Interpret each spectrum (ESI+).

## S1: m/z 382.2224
171.138 100 C10H19O2+
173.133 5 C13H17+
185.132 3
187.148 7 C14H19+
243.175 12 C17H23O+
259.170 4
287.164 7
305.138 3
305.175 5 C18H25O4+
315.159 7 C19H23O4+
319.190 5
333.170 13 C19H25O5+
347.185 6 C20H27O5+
365.196 6
Which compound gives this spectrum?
Likely formula C20H28O6 ([M+NH4]+, ion C20H32NO6+). tR 9.1 min.

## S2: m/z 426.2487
229.123 54 C15H17O2+
271.170 45
299.128 41
299.165 95 C19H23O3+
317.138 58
317.175 76 C19H25O4+
331.154 48
345.170 65 C20H25O5+
349.164 42
349.202 79 C20H29O5+
359.186 67 C21H27O5+
377.158 67
377.197 100 C21H29O6+
391.218 42
What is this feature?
Likely formula C22H32O7 ([M+NH4]+, ion C22H36NO7+). tR 9.2 min.

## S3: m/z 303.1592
95.050 18 C6H7O+
109.065 17 C7H9O+
137.060 77 C8H9O2+
137.096 100 C9H13O+
159.117 15 C12H15+
165.055 68 C9H9O3+
183.117 15 C14H15+
219.101 34 C13H15O3+
225.127 15 C16H17O+
243.138 25 C16H19O2+
257.154 26 C17H21O2+
285.149 26 C18H21O3+
285.185 16
303.160 91 precursor
Best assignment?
Ion formula C18H23O4+; adduct and structure open. tR 9.2 min.

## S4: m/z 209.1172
83.050 14 C5H7O+
97.065 7 C6H9O+
107.086 6 C8H11+
109.029 7 C6H5O2+
111.044 24 C6H7O2+
125.060 18 C7H9O2+
135.044 6 C8H7O2+
145.101 6 C11H13+
149.096 8 C10H13O+
153.055 29 C8H9O3+
163.112 13 C11H15O+
181.122 29 C11H17O2+
191.107 24 C12H15O2+
209.117 100 precursor
Which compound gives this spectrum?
Ion formula C12H17O3+; adduct and structure open. tR 9.2 min.

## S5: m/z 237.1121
83.050 6 C5H7O+
111.044 25 C6H7O2+
125.060 7 C7H9O2+
153.055 22 C8H9O3+
159.117 5 C12H15+
163.112 9 C11H15O+
177.127 14
181.050 7 C9H9O4+
181.122 12 C11H17O2+
191.107 18 C12H15O2+
195.102 23 C11H15O3+
205.122 28
209.117 100 C12H17O3+
237.111 12 precursor
Which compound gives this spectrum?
Ion formula C13H17O4+; adduct and structure open. tR 9.2 min.

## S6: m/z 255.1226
107.086 4 C8H11+
109.101 5 C8H13+
111.044 9 C6H7O2+
121.101 4 C9H13+
125.060 3
153.055 14 C8H9O3+
181.050 3
181.122 5 C11H17O2+
191.107 7 C12H15O2+
191.179 5
209.117 100 C12H17O3+
219.174 3
237.112 31 C13H17O4+
237.185 7
Annotation?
Likely formula C13H18O5 ([M+H]+, ion C13H19O5+). tR 9.2 min.

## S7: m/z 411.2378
83.050 4 C5H7O+
115.076 4 C6H11O2+
123.081 4 C8H11O+
125.060 20 C7H9O2+
143.070 6 C7H11O3+
149.060 6 C9H9O2+
163.112 31 C11H15O+
181.122 100 C11H17O2+
273.112 5
287.164 5
311.164 5
329.175 10
347.185 6 C20H27O5+
361.202 10 C21H29O5+
What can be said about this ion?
Likely formula C22H34O7 ([M+H]+, ion C22H35O7+). tR 9.2 min.

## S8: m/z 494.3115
84.045 18 C4H6NO+
116.071 28 C5H10NO2+
119.086 5 C9H11+
124.076 6 C7H10NO+
133.101 5 C10H13+
135.081 4 C9H11O+
142.087 5 C7H12NO2+
143.070 6 C7H11O3+
156.102 8 C8H14NO2+
157.102 5 C12H13+
248.164 14 C15H22NO2+
444.276 5 C26H38NO5+
476.301 84 C27H42NO6+
494.312 100 precursor
Which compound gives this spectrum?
Ion formula C27H44NO7+; adduct and structure open. tR 9.3 min.

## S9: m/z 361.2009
227.107 46 C15H15O2+
227.142 36
255.139 44 C17H19O2+
269.118 44
269.154 54 C18H21O2+
283.133 38 C18H19O3+
283.170 56 C19H23O2+
301.144 56 C18H21O4+
301.181 42 C19H25O3+
311.165 41 C20H23O3+
329.139 42
329.176 80 C20H25O4+
343.191 39 C21H27O4+
361.202 100 precursor
Annotation?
Ion formula C21H29O5+; adduct and structure open. tR 9.3 min.

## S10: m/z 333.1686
98.985 20
171.117 21 C13H15+
185.133 18 C14H17+
199.112 18 C14H15O+
213.127 28 C15H17O+
241.122 26 C16H17O2+
255.138 24 C17H19O2+
259.133 23 C16H19O3+
273.149 23 C17H21O3+
273.185 22
301.144 21 C18H21O4+
315.159 35 C19H23O4+
315.196 23
333.169 100 precursor
What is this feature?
Ion formula C19H25O5+; adduct and structure open. tR 9.3 min.

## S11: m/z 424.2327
213.127 38 C15H17O+
269.153 43
283.227 79 C17H31O3+
297.149 43 C19H21O3+
311.164 34 C20H23O3+
315.159 42 C19H23O4+
329.175 58 C20H25O4+
343.154 39 C20H23O5+
347.186 52 C20H27O5+
357.170 70 C21H25O5+
375.142 46
375.181 100 C21H27O6+
389.195 67
407.211 46
Best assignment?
Likely formula C22H30O7 ([M+NH4]+, ion C22H34NO7+). tR 9.3 min.

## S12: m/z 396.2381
135.117 15 C10H15+
153.091 17 C9H13O2+
209.154 25 C13H21O2+
231.102 19
255.102 14
273.185 24 C18H25O2+
283.170 13 C19H23O2+
291.195 22
301.179 31
305.138 79
319.190 20 C19H27O4+
347.185 100 C20H27O5+
361.202 13 C21H29O5+
379.213 46 C21H31O6+
What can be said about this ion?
Likely formula C21H30O6 ([M+NH4]+, ion C21H34NO6+). tR 9.3 min.

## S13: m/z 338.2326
123.117 35 C9H15+
145.101 10 C11H13+
201.164 18 C15H21+
261.112 9
261.149 11 C16H21O3+
275.165 10 C17H23O3+
275.201 35 C18H27O2+
289.144 11
293.211 67
303.159 16
303.196 16 C19H27O3+
321.170 24
321.207 100 C19H29O4+
338.233 28 precursor
Identity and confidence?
Likely formula C19H28O4 ([M+NH4]+, ion C19H32NO4+). tR 9.3 min.

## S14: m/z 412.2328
243.139 48
257.154 48
271.133 37
285.149 63 C18H21O3+
299.165 45 C19H23O3+
303.159 72 C18H23O4+
317.175 85 C19H25O4+
331.154 50
335.186 47 C19H27O5+
345.170 76 C20H25O5+
363.142 54
363.181 100 C20H27O6+
377.195 57
395.212 42
Best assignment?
Likely formula C21H30O7 ([M+NH4]+, ion C21H34NO7+). tR 9.3 min.

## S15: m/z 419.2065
81.070 25 C6H9+
93.071 28 C7H9+
95.086 31 C7H11+
107.086 30 C8H11+
119.086 28 C9H11+
157.101 26 C12H13+
159.080 25 C11H11O+
171.117 30 C13H15+
267.138 27 C18H19O2+
281.154 34 C19H21O2+
327.159 28
341.176 41 C21H25O4+
359.186 28 C21H27O5+
419.208 100 precursor
What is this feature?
Ion formula C23H31O7+; adduct and structure open. tR 9.3 min.

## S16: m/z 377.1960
197.133 54 C15H17+
239.143 57 C17H19O+
243.139 48 C16H19O2+
257.118 48 C16H17O3+
257.154 74 C17H21O2+
271.169 62 C18H23O2+
281.155 51 C19H21O2+
285.149 79 C18H21O3+
299.165 96 C19H23O3+
317.176 53 C19H25O4+
327.160 81 C20H23O4+
345.170 90 C20H25O5+
359.186 75 C21H27O5+
377.196 100 precursor
What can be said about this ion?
Ion formula C21H29O6+; adduct and structure open. tR 9.4 min.

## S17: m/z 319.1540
145.101 12 C11H13+
157.101 12 C12H13+
171.117 21 C13H15+
185.132 17 C14H17+
199.112 30 C14H15O+
213.127 35 C15H17O+
227.107 31 C15H15O2+
241.122 26 C16H17O2+
259.133 32 C16H19O3+
273.185 13
287.128 100 C17H19O4+
301.180 15
305.138 55 C17H21O5+
319.153 22 precursor
What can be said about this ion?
Ion formula C18H23O5+; adduct and structure open. tR 9.4 min.

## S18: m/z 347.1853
171.117 36 C13H15+
199.112 35 C14H15O+
213.128 43 C15H17O+
227.107 46 C15H15O2+
227.143 44 C16H19O+
255.101 32
255.138 41 C17H19O2+
269.154 64 C18H21O2+
287.128 46 C17H19O4+
287.165 57 C18H23O3+
301.180 39 C19H25O3+
315.160 64 C19H23O4+
329.175 45 C20H25O4+
347.186 100 precursor
What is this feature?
Ion formula C20H27O5+; adduct and structure open. tR 9.4 min.

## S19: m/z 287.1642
149.096 28 C10H13O+
157.101 17 C12H13+
159.117 19 C12H15+
171.117 14 C13H15+
183.117 14 C14H15+
185.097 14 C13H13O+
187.112 31 C13H15O+
213.092 14 C14H13O2+
227.107 26 C15H15O2+
227.143 25 C16H19O+
229.122 83 C15H17O2+
241.161 14
269.154 23 C18H21O2+
287.164 100 precursor
Identity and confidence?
Ion formula C18H23O3+; adduct and structure open. tR 9.5 min.

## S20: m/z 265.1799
107.086 15 C8H11+
131.086 15 C10H11+
135.081 27 C9H11O+
145.101 43 C11H13+
149.096 17 C10H13O+
159.117 38 C12H15+
177.091 17 C11H13O2+
191.107 32 C12H15O2+
201.164 28 C15H21+
205.122 31 C13H17O2+
219.138 24 C14H19O2+
233.117 15
247.169 100 C16H23O2+
265.181 30 precursor
Best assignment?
Likely formula C16H24O3 ([M+H]+, ion C16H25O3+). tR 9.5 min.

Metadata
Source given for the study: environmental samples
Acquired on: Q Exactive
Preparation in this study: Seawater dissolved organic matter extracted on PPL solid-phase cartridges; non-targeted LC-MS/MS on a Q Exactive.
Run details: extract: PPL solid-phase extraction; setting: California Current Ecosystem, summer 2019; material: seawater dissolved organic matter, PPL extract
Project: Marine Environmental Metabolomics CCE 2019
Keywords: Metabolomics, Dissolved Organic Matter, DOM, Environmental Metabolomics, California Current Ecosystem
